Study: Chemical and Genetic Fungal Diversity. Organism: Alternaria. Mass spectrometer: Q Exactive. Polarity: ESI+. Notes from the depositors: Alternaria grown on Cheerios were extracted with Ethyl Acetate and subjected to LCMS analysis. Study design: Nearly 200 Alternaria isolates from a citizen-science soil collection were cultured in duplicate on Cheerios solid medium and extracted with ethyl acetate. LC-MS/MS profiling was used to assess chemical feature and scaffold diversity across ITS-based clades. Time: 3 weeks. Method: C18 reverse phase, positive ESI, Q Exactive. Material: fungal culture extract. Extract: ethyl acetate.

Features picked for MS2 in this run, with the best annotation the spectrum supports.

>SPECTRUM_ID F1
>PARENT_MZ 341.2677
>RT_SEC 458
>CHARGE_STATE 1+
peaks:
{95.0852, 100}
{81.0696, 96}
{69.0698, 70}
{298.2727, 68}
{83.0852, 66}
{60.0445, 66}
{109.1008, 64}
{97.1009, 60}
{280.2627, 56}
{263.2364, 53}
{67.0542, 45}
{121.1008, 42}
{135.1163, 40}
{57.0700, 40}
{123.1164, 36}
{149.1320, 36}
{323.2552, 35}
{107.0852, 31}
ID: Ion formula C20H37O4+; adduct and structure open. (p = 1.00).
Assigned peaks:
- 263.2364 = C18H31O+ (C2H6O3 lost)
- 149.1320 = C11H17+
- 135.1163 = C10H15+
- 123.1164 = C9H15+
- 121.1008 = C9H13+
- 109.1008 = C8H13+
- 107.0852 = C8H11+
- 97.1009 = C7H13+
- 95.0852 = C7H11+
- 83.0852 = C6H11+
- 81.0696 = C6H9+
- 69.0698 = C5H9+
- 67.0542 = C5H7+
- 57.0700 = C4H9+

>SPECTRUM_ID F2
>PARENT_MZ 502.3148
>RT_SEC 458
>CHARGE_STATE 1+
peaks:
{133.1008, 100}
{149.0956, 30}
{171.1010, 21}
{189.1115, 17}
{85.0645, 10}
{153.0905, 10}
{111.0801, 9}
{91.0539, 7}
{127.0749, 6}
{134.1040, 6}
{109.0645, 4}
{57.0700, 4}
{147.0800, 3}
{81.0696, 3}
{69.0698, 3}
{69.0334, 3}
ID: C29H40O6, [M+NH4]+: CCCc1ccc(C2OC(C(O)CO)C3OC(c4ccc(CCC)cc4)OC(CCC)C3O2)cc1 or an isomer (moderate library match).
Assigned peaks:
- 189.1115 = C9H17O4+
- 171.1010 = C9H15O3+
- 153.0905 = C9H13O2+
- 149.0956 = C10H13O+
- 147.0800 = C10H11O+
- 133.1008 = C10H13+
- 109.0645 = C7H9O+
- 91.0539 = C7H7+
- 85.0645 = C5H9O+

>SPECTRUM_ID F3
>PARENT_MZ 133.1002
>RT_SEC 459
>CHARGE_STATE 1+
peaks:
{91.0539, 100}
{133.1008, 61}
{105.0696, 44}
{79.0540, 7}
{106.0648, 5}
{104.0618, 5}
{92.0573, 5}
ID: Ion formula C10H13+; adduct and structure open. Possibly formed in the source. (p = 1.00).
Assigned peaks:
- 133.1008 = C10H13+ (precursor)
- 105.0696 = C8H9+ (C2H4 lost)
- 91.0539 = C7H7+ (C3H6 lost)
- 79.0540 = C6H7+ (C4H6 lost)

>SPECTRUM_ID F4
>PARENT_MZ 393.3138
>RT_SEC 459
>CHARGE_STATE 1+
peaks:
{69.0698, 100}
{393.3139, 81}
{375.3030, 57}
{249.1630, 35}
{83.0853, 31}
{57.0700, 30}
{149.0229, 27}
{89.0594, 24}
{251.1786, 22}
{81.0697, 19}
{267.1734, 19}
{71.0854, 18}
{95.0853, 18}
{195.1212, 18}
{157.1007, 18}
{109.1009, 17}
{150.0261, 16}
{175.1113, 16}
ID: Ion formula C28H41O+; adduct and structure open. (p = 0.97).
Assigned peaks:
- 393.3139 = C28H41O+ (precursor)
- 375.3030 = C28H39+ (H2O lost)
- 267.1734 = C19H23O+
- 251.1786 = C19H23+
- 249.1630 = C19H21+
- 175.1113 = C12H15O+
- 157.1007 = C12H13+
- 109.1009 = C8H13+
- 95.0853 = C7H11+
- 83.0853 = C6H11+
- 81.0697 = C6H9+
- 71.0854 = C5H11+
- 69.0698 = C5H9+
- 57.0700 = C4H9+

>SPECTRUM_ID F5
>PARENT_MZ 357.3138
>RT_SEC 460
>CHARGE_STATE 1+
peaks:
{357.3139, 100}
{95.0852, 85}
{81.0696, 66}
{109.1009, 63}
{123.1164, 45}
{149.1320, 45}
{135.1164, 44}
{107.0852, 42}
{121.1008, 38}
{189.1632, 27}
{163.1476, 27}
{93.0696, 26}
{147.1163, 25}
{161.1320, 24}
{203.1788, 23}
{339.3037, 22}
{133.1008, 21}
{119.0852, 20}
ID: Ion formula C25H41O+; adduct and structure open. (p = 0.99).
Assigned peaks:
- 357.3139 = C25H41O+ (precursor)
- 339.3037 = C25H39+ (H2O lost)
- 203.1788 = C15H23+
- 189.1632 = C14H21+
- 163.1476 = C12H19+
- 161.1320 = C12H17+
- 149.1320 = C11H17+
- 147.1163 = C11H15+
- 135.1164 = C10H15+
- 133.1008 = C10H13+
- 123.1164 = C9H15+
- 121.1008 = C9H13+
- 119.0852 = C9H11+
- 109.1009 = C8H13+
- 107.0852 = C8H11+
- 95.0852 = C7H11+
- 93.0696 = C7H9+
- 81.0696 = C6H9+

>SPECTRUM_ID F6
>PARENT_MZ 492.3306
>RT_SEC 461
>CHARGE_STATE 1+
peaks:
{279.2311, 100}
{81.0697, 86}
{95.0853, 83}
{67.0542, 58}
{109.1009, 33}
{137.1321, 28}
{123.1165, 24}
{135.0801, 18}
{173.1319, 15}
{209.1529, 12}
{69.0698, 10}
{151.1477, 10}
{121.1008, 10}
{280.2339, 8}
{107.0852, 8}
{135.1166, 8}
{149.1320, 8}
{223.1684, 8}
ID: Ion formula C28H46NO6+; adduct and structure open. (p = 0.93).
Assigned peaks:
- 279.2311 = C18H31O2+
- 223.1684 = C14H23O2+
- 209.1529 = C13H21O2+
- 173.1319 = C13H17+
- 151.1477 = C11H19+
- 149.1320 = C11H17+
- 137.1321 = C10H17+
- 135.1166 = C10H15+
- 135.0801 = C9H11O+
- 123.1165 = C9H15+
- 121.1008 = C9H13+
- 109.1009 = C8H13+
- 107.0852 = C8H11+
- 95.0853 = C7H11+
- 81.0697 = C6H9+
- 69.0698 = C5H9+
- 67.0542 = C5H7+

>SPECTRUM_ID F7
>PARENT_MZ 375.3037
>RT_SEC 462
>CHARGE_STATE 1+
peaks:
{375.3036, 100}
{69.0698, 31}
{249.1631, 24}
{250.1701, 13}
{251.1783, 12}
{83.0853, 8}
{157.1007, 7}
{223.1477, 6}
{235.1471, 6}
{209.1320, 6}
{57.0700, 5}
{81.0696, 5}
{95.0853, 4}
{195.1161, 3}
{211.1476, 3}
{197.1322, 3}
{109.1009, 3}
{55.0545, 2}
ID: Ion formula C28H39+; adduct and structure open. (p = 1.00).
Assigned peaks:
- 375.3036 = C28H39+ (precursor)
- 251.1783 = C19H23+
- 250.1701 = C19H22+•
- 249.1631 = C19H21+
- 235.1471 = C18H19+
- 223.1477 = C17H19+
- 211.1476 = C16H19+
- 209.1320 = C16H17+
- 197.1322 = C15H17+
- 195.1161 = C15H15+
- 157.1007 = C12H13+
- 109.1009 = C8H13+
- 95.0853 = C7H11+
- 83.0853 = C6H11+
- 81.0696 = C6H9+
- 69.0698 = C5H9+
- 57.0700 = C4H9+
- 55.0545 = C4H7+

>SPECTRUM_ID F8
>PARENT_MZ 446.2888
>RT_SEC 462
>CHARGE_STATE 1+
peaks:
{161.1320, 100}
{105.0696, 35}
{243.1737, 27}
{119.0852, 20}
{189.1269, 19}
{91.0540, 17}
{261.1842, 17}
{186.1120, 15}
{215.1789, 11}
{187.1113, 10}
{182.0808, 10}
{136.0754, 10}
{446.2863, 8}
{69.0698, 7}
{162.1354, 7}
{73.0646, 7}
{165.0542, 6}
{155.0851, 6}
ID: Ion formula C26H40NO5+; adduct and structure open. (p = 0.99).
Assigned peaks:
- 446.2863 = C26H40NO5+ (precursor)
- 261.1842 = C17H25O2+
- 243.1737 = C17H23O+
- 215.1789 = C16H23+
- 189.1269 = C13H17O+
- 187.1113 = C13H15O+
- 186.1120 = C9H16NO3+
- 182.0808 = C9H12NO3+
- 165.0542 = C9H9O3+
- 161.1320 = C12H17+
- 155.0851 = C12H11+
- 136.0754 = C8H10NO+
- 119.0852 = C9H11+
- 105.0696 = C8H9+
- 91.0540 = C7H7+
- 73.0646 = C4H9O+
- 69.0698 = C5H9+

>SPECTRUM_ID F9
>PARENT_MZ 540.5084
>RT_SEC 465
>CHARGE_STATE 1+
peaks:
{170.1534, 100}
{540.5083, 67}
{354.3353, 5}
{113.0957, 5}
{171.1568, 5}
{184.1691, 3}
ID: Tentative composition C32H66N3O3+. (p = 0.61).
Assigned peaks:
- 540.5083 = C32H66N3O3+ (precursor)
- 354.3353 = C22H44NO2+
- 170.1534 = C10H20NO+
- 113.0957 = C7H13O+

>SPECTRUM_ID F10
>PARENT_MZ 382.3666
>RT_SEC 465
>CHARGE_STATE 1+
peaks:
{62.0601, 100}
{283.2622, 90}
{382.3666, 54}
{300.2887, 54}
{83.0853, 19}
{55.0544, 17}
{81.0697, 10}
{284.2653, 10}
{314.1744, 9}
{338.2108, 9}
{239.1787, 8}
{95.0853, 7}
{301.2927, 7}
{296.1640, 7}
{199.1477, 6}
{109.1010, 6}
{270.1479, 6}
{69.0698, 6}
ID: [M+H]+ of NAE 22:1, C24H47NO2 (rule-based lipid annotation).
Assigned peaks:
- 382.3666 = C24H48NO2+ (precursor)
- 300.2887 = C18H38NO2+ (C6H10 lost)
- 283.2622 = C18H35O2+ (C6H13N lost)
- 109.1010 = C8H13+
- 95.0853 = C7H11+
- 83.0853 = C6H11+
- 81.0697 = C6H9+
- 69.0698 = C5H9+
- 62.0601 = C2H8NO+
- 55.0544 = C4H7+

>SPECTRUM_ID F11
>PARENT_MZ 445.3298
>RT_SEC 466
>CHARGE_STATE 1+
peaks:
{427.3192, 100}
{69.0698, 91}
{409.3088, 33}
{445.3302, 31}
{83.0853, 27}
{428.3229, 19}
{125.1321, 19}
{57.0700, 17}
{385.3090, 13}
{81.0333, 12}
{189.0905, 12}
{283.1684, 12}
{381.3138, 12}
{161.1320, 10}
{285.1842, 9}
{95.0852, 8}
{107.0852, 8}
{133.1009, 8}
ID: Ion formula C28H45O4+; adduct and structure open. (p = 1.00).
Assigned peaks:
- 445.3302 = C28H45O4+ (precursor)
- 427.3192 = C28H43O3+ (H2O lost)
- 409.3088 = C28H41O2+ (2 H2O lost)
- 385.3090 = C26H41O2+ (C2H4O2 lost)
- 381.3138 = C27H41O+ (CH2O2 + H2O lost)
- 285.1842 = C19H25O2+
- 189.0905 = C12H13O2+
- 161.1320 = C12H17+
- 133.1009 = C10H13+
- 125.1321 = C9H17+
- 107.0852 = C8H11+
- 95.0852 = C7H11+
- 83.0853 = C6H11+
- 81.0333 = C5H5O+
- 69.0698 = C5H9+
- 57.0700 = C4H9+

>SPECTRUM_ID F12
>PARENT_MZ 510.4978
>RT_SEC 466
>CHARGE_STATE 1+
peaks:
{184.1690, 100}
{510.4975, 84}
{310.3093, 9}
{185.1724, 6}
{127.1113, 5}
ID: Likely formula C31H63N3O2 ([M+H]+, ion C31H64N3O2+). (p = 0.98).
Assigned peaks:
- 510.4975 = C31H64N3O2+ (precursor)
- 310.3093 = C20H40NO+
- 184.1690 = C11H22NO+
- 127.1113 = C8H15O+
Possible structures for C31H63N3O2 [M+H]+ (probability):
- 0.20 CCCCCCCCCCCCCCCC(=O)NCCCCNCCCNC(=O)CCCCCCC (in silico)
- 0.80 other

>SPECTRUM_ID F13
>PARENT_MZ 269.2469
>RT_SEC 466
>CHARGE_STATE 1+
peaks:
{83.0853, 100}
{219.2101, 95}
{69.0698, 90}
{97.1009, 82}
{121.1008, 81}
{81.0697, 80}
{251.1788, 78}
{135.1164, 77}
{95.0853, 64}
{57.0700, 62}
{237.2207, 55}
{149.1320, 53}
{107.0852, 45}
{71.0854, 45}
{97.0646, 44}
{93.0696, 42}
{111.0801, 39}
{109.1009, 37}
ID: Ion formula C17H33O2+; adduct and structure open. (p = 1.00).
Assigned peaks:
- 237.2207 = C16H29O+ (CH4O lost)
- 219.2101 = C16H27+ (CH6O2 lost)
- 135.1164 = C10H15+
- 121.1008 = C9H13+
- 111.0801 = C7H11O+
- 109.1009 = C8H13+
- 107.0852 = C8H11+
- 97.1009 = C7H13+
- 97.0646 = C6H9O+
- 95.0853 = C7H11+
- 93.0696 = C7H9+
- 83.0853 = C6H11+
- 81.0697 = C6H9+
- 71.0854 = C5H11+
- 69.0698 = C5H9+
- 57.0700 = C4H9+
Possible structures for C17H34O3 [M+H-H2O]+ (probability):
- 0.07 methyl 7-hydroxyhexadecanoate, CCCCCCCCCC(O)CCCCCC(=O)OC
- 0.07 methyl 10-hydroxyhexadecanoate, CCCCCCC(O)CCCCCCCCC(=O)OC
- 0.06 methyl 8-hydroxyhexadecanoate, CCCCCCCCC(O)CCCCCCC(=O)OC
- 0.05 methyl 6-hydroxyhexadecanoate, CCCCCCCCCCC(O)CCCCC(=O)OC
- 0.03 methyl 9-hydroxyhexadecanoate, CCCCCCCC(O)CCCCCCCC(=O)OC
- 0.72 other

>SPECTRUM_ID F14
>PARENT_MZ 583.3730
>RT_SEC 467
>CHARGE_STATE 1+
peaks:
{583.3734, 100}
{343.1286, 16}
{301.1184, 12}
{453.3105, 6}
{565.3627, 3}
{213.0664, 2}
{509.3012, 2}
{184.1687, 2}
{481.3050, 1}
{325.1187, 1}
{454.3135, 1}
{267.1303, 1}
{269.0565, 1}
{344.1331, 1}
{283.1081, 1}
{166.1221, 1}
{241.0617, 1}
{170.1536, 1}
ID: Likely formula C29H56N2O6S ([M+Na]+, ion C29H56N2NaO6S+). (p = 0.99).
Assigned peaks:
- 583.3734 = C29H56N2NaO6S+ (precursor)
- 565.3627 = C29H54N2NaO5S+ (H2O lost)
- 509.3012 = C25H46N2NaO5S+ (C4H10O lost)
- 481.3050 = C24H46N2NaO4S+
- 453.3105 = C23H46N2NaO3S+
- 343.1286 = C13H24N2NaO5S+
- 325.1187 = C13H22N2NaO4S+
- 267.1303 = C11H20N2NaO4+
- 184.1687 = C11H22NO+
- 166.1221 = C10H16NO+
Possible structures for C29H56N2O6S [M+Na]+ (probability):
- 0.22 CCCCCCCCCCCCCCCC(O)CC(=O)SCCNC(=O)CCNC(=O)C(O)C(C)(C)CO (in silico)
- 0.78 other

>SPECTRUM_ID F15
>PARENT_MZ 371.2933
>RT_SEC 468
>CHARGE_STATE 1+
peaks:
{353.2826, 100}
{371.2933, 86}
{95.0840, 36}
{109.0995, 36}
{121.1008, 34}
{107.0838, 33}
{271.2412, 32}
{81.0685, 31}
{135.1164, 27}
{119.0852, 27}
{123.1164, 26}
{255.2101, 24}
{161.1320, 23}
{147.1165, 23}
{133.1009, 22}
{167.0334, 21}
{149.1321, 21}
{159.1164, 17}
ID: Ion formula C25H39O2+; adduct and structure open. (p = 1.00).
Assigned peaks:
- 371.2933 = C25H39O2+ (precursor)
- 353.2826 = C25H37O+ (H2O lost)
- 271.2412 = C20H31+
- 255.2101 = C19H27+
- 161.1320 = C12H17+
- 159.1164 = C12H15+
- 149.1321 = C11H17+
- 147.1165 = C11H15+
- 135.1164 = C10H15+
- 133.1009 = C10H13+
- 123.1164 = C9H15+
- 121.1008 = C9H13+
- 119.0852 = C9H11+

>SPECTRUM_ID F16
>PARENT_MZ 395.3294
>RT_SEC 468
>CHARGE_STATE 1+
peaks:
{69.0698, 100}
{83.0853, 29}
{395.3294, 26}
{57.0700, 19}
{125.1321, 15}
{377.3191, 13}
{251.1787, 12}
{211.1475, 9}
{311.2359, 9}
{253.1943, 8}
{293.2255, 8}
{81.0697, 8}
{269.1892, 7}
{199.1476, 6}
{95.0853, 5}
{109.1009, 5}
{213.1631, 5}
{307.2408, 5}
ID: Ion formula C28H43O+; adduct and structure open. (p = 1.00).
Assigned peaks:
- 395.3294 = C28H43O+ (precursor)
- 377.3191 = C28H41+ (H2O lost)
- 311.2359 = C22H31O+ (C6H12 lost)
- 307.2408 = C23H31+ (C5H12O lost)
- 293.2255 = C22H29+
- 269.1892 = C19H25O+
- 253.1943 = C19H25+
- 251.1787 = C19H23+
- 213.1631 = C16H21+
- 211.1475 = C16H19+
- 199.1476 = C15H19+
- 125.1321 = C9H17+
- 109.1009 = C8H13+
- 95.0853 = C7H11+
- 83.0853 = C6H11+
- 81.0697 = C6H9+
- 69.0698 = C5H9+
- 57.0700 = C4H9+

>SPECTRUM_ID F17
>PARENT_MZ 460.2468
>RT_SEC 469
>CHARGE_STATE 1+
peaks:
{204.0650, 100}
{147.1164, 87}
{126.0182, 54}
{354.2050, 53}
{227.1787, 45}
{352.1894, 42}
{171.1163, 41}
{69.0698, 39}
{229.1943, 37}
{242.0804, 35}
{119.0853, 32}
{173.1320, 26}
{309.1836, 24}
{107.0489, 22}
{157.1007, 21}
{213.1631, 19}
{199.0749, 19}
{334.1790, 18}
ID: Ion formula C29H34NO4+; adduct and structure open. (p = 0.93).
Assigned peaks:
- 354.2050 = C22H28NO3+
- 352.1894 = C22H26NO3+
- 334.1790 = C22H24NO2+
- 309.1836 = C21H25O2+
- 242.0804 = C14H12NO3+
- 229.1943 = C17H25+
- 227.1787 = C17H23+
- 213.1631 = C16H21+
- 204.0650 = C11H10NO3+
- 199.0749 = C13H11O2+
- 173.1320 = C13H17+
- 171.1163 = C13H15+
- 157.1007 = C12H13+
- 147.1164 = C11H15+
- 126.0182 = C5H4NO3+
- 119.0853 = C9H11+
- 107.0489 = C7H7O+
- 69.0698 = C5H9+

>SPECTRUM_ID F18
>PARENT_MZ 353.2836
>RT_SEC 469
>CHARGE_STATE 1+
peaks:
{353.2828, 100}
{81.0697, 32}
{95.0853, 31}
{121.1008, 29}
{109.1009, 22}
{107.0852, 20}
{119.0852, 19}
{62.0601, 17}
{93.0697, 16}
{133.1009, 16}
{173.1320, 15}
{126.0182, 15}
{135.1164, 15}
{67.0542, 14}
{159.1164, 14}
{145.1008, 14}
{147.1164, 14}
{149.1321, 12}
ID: Ion formula C25H37O+; adduct and structure open. Possibly formed in the source. (p = 0.97) Co-elutes with F15, which gives this ion as a fragment: possibly formed in the source.
Assigned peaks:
- 353.2828 = C25H37O+ (precursor)
- 173.1320 = C13H17+
- 159.1164 = C12H15+
- 149.1321 = C11H17+
- 147.1164 = C11H15+
- 145.1008 = C11H13+
- 135.1164 = C10H15+
- 133.1009 = C10H13+
- 121.1008 = C9H13+
- 119.0852 = C9H11+
- 109.1009 = C8H13+
- 107.0852 = C8H11+
- 95.0853 = C7H11+
- 93.0697 = C7H9+
- 81.0697 = C6H9+
- 67.0542 = C5H7+

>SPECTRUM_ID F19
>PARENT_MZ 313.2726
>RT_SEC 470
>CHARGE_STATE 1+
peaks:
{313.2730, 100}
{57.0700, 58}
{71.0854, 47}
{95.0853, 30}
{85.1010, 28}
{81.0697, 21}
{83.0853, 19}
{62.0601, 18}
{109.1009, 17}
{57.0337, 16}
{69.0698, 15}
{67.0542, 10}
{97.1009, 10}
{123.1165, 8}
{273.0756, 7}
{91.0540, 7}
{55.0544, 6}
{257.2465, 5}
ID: Ion formula C19H37O3+; adduct and structure open. (p = 1.00).
Assigned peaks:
- 313.2730 = C19H37O3+ (precursor)
- 257.2465 = C16H33O2+ (C3H4O lost)
- 123.1165 = C9H15+
- 109.1009 = C8H13+
- 97.1009 = C7H13+
- 95.0853 = C7H11+
- 91.0540 = C7H7+
- 85.1010 = C6H13+
- 83.0853 = C6H11+
- 81.0697 = C6H9+
- 71.0854 = C5H11+
- 69.0698 = C5H9+
- 67.0542 = C5H7+
- 57.0700 = C4H9+
- 57.0337 = C3H5O+
- 55.0544 = C4H7+

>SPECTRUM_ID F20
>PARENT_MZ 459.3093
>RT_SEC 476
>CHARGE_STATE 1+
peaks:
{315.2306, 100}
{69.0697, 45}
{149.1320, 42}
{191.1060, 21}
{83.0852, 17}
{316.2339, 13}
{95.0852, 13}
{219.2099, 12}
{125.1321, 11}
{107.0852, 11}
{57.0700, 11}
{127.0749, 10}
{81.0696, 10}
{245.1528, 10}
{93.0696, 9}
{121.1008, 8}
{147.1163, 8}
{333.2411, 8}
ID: Ion formula C28H43O5+; adduct and structure open. (p = 0.98).
Assigned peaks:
- 333.2411 = C21H33O3+
- 315.2306 = C21H31O2+
- 245.1528 = C16H21O2+
- 219.2099 = C16H27+
- 191.1060 = C12H15O2+
- 149.1320 = C11H17+
- 147.1163 = C11H15+
- 127.0749 = C7H11O2+
- 125.1321 = C9H17+
- 121.1008 = C9H13+
- 107.0852 = C8H11+
- 95.0852 = C7H11+
- 93.0696 = C7H9+
- 83.0852 = C6H11+
- 81.0696 = C6H9+
- 69.0697 = C5H9+
- 57.0700 = C4H9+

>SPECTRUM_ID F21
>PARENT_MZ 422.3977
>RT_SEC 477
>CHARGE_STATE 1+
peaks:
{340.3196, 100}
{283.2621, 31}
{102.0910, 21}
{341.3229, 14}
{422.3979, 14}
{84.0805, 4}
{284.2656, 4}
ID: Ion formula C27H52NO2+; adduct and structure open. (p = 0.96).
Assigned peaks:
- 422.3979 = C27H52NO2+ (precursor)
- 340.3196 = C21H42NO2+ (C6H10 lost)
- 283.2621 = C18H35O2+
- 102.0910 = C5H12NO+
- 84.0805 = C5H10N+

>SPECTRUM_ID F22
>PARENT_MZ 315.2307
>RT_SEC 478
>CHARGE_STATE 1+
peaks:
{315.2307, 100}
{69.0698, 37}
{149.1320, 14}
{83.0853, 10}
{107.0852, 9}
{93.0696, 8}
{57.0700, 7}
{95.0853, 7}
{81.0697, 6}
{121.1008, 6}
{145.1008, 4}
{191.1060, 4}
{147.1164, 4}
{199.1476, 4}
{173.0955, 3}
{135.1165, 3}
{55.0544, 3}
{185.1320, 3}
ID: Ion formula C21H31O2+; adduct and structure open. (p = 1.00).
Assigned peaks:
- 315.2307 = C21H31O2+ (precursor)
- 199.1476 = C15H19+
- 191.1060 = C12H15O2+
- 185.1320 = C14H17+
- 173.0955 = C12H13O+
- 149.1320 = C11H17+
- 147.1164 = C11H15+
- 145.1008 = C11H13+
- 135.1165 = C10H15+
- 121.1008 = C9H13+
- 107.0852 = C8H11+
- 95.0853 = C7H11+
- 93.0696 = C7H9+
- 83.0853 = C6H11+
- 81.0697 = C6H9+
- 69.0698 = C5H9+
- 57.0700 = C4H9+
- 55.0544 = C4H7+

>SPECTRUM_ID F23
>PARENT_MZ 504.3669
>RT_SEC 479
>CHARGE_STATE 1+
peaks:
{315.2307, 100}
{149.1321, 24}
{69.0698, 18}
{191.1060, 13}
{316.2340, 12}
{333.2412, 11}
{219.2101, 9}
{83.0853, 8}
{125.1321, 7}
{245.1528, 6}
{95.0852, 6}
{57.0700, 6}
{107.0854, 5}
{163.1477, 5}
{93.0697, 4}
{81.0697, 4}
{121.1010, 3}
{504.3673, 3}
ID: Ion formula C30H50NO5+; adduct and structure open. (p = 0.96).
Assigned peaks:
- 504.3673 = C30H50NO5+ (precursor)
- 333.2412 = C21H33O3+
- 315.2307 = C21H31O2+
- 245.1528 = C16H21O2+
- 219.2101 = C16H27+
- 191.1060 = C12H15O2+
- 163.1477 = C12H19+
- 149.1321 = C11H17+
- 125.1321 = C9H17+
- 107.0854 = C8H11+
- 95.0852 = C7H11+
- 93.0697 = C7H9+
- 83.0853 = C6H11+
- 69.0698 = C5H9+
- 57.0700 = C4H9+

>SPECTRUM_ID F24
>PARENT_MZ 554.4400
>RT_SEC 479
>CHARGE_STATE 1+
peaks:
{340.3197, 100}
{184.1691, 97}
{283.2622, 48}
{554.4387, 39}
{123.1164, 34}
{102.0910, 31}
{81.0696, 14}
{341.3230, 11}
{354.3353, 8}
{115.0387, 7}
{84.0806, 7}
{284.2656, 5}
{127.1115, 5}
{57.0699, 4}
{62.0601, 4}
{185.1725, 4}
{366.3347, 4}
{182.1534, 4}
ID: Ion formula C32H60NO6+; adduct and structure open. (p = 0.96).
Assigned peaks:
- 554.4387 = C32H60NO6+ (precursor)
- 366.3347 = C23H44NO2+
- 354.3353 = C22H44NO2+
- 340.3197 = C21H42NO2+
- 283.2622 = C18H35O2+
- 184.1691 = C11H22NO+
- 127.1115 = C8H15O+
- 123.1164 = C9H15+
- 115.0387 = C5H7O3+
- 102.0910 = C5H12NO+
- 84.0806 = C5H10N+
- 81.0696 = C6H9+
- 62.0601 = C2H8NO+
- 57.0699 = C4H9+

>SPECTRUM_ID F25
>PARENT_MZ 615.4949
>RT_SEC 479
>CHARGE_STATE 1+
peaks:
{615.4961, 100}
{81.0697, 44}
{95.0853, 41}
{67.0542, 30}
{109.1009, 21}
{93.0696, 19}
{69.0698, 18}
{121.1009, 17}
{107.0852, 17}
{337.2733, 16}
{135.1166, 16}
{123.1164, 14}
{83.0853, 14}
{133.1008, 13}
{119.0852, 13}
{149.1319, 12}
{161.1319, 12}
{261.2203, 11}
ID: Likely formula C39H66O5 ([M+H]+, ion C39H67O5+). (p = 0.96).
Assigned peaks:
- 615.4961 = C39H67O5+ (precursor)
- 337.2733 = C21H37O3+
- 261.2203 = C18H29O+
- 161.1319 = C12H17+
- 149.1319 = C11H17+
- 135.1166 = C10H15+
- 133.1008 = C10H13+
- 123.1164 = C9H15+
- 121.1009 = C9H13+
- 119.0852 = C9H11+
- 109.1009 = C8H13+
- 107.0852 = C8H11+
- 95.0853 = C7H11+
- 93.0696 = C7H9+
- 83.0853 = C6H11+
- 81.0697 = C6H9+
- 69.0698 = C5H9+
- 67.0542 = C5H7+

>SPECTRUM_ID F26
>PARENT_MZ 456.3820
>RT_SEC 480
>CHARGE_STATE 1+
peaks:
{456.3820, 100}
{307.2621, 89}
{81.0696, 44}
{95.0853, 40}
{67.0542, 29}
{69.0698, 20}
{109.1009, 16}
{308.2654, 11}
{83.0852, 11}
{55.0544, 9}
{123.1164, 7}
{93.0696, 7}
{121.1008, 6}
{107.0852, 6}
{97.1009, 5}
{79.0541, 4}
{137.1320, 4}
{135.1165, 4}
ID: Tentative composition C30H50NO2+. (p = 0.78).
Assigned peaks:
- 456.3820 = C30H50NO2+ (precursor)
- 307.2621 = C20H35O2+
- 137.1320 = C10H17+
- 135.1165 = C10H15+
- 123.1164 = C9H15+
- 121.1008 = C9H13+
- 109.1009 = C8H13+
- 107.0852 = C8H11+
- 97.1009 = C7H13+
- 95.0853 = C7H11+
- 93.0696 = C7H9+
- 83.0852 = C6H11+
- 81.0696 = C6H9+
- 79.0541 = C6H7+
- 69.0698 = C5H9+
- 67.0542 = C5H7+
- 55.0544 = C4H7+

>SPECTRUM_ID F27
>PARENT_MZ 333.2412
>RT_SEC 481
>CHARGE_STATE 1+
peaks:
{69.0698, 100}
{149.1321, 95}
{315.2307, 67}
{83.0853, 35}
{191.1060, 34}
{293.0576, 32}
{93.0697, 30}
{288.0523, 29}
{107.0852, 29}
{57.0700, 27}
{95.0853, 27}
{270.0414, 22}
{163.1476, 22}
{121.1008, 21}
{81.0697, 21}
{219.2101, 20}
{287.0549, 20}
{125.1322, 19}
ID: Ion formula C21H33O3+; adduct and structure open. Class: Prenol lipids. (p = 1.00).
Assigned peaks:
- 315.2307 = C21H31O2+ (H2O lost)
- 219.2101 = C16H27+
- 191.1060 = C12H15O2+
- 163.1476 = C12H19+
- 149.1321 = C11H17+
- 125.1322 = C9H17+
- 121.1008 = C9H13+
- 107.0852 = C8H11+
- 95.0853 = C7H11+
- 93.0697 = C7H9+
- 83.0853 = C6H11+
- 81.0697 = C6H9+
- 69.0698 = C5H9+
- 57.0700 = C4H9+

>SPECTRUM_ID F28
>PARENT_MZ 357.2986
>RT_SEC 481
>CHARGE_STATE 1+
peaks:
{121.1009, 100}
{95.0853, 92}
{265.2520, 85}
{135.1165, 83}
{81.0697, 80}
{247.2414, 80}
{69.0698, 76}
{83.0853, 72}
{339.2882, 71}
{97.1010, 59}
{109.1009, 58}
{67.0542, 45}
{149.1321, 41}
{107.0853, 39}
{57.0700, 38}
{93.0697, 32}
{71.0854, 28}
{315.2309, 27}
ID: Lipid MG 18:1 (C21H40O4, [M+H]+); chains and positions are not fixed. (p = 0.96).
Assigned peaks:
- 339.2882 = C21H39O3+ (H2O lost)
- 265.2520 = C18H33O+ (C3H8O3 lost)
- 247.2414 = C18H31+
- 149.1321 = C11H17+
- 135.1165 = C10H15+
- 121.1009 = C9H13+
- 109.1009 = C8H13+
- 107.0853 = C8H11+
- 97.1010 = C7H13+
- 95.0853 = C7H11+
- 93.0697 = C7H9+
- 83.0853 = C6H11+
- 81.0697 = C6H9+
- 71.0854 = C5H11+
- 69.0698 = C5H9+
- 67.0542 = C5H7+
- 57.0700 = C4H9+

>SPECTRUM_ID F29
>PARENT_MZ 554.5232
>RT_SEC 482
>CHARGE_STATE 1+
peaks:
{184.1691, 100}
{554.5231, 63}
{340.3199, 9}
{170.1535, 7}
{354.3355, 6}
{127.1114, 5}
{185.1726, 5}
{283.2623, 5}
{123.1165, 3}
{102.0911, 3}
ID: Tentative composition C33H68N3O3+. This ion alone may not settle the call. (p = 0.60).
Assigned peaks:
- 554.5231 = C33H68N3O3+ (precursor)
- 354.3355 = C22H44NO2+
- 340.3199 = C21H42NO2+
- 283.2623 = C18H35O2+
- 184.1691 = C11H22NO+
- 170.1535 = C10H20NO+
- 127.1114 = C8H15O+
